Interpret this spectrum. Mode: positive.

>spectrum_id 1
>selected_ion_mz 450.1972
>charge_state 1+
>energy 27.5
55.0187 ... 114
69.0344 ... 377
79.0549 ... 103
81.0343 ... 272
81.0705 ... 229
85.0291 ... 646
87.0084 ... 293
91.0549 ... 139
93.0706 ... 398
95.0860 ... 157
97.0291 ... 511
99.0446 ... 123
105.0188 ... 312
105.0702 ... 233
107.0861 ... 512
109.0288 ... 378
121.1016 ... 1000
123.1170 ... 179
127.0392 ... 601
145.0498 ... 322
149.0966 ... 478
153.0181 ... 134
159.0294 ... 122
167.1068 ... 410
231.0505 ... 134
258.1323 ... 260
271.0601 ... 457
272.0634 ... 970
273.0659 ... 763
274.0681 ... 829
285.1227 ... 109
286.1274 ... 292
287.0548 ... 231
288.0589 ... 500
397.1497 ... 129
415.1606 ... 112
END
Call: Ion C19H32NO11+, likely [M+NH4]+ of C19H28O11; structure open.
Peak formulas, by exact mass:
- 55.0187 = C3H3O+
- 69.0344 = C4H5O+
- 79.0549 = C6H7+
- 81.0343 = C5H5O+
- 81.0705 = C6H9+
- 85.0291 = C4H5O2+
- 87.0084 = C3H3O3+
- 91.0549 = C7H7+
- 93.0706 = C7H9+
- 95.0860 = C7H11+
- 97.0291 = C5H5O2+
- 99.0446 = C5H7O2+
- 105.0188 = C3H5O4+
- 105.0702 = C8H9+
- 107.0861 = C8H11+
- 109.0288 = C6H5O2+
- 121.1016 = C9H13+
- 123.1170 = C9H15+
- 127.0392 = C6H7O3+
- 145.0498 = C6H9O4+
- 149.0966 = C10H13O+
- 153.0181 = C7H5O4+
- 159.0294 = C6H7O5+
- 167.1068 = C10H15O2+
- 231.0505 = C9H11O7+
- 274.0681 = C11H14O8+•
- 397.1497 = C19H25O9+ (loss of 2 H2O + NH3)
- 415.1606 = C19H27O10+ (loss of H2O + NH3)

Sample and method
Organism listed for the study: Perilla frutescens
Instrument: Q Exactive
Project: Reference metabolome of Perilla frutescens, several tissues, redundant spectra removed
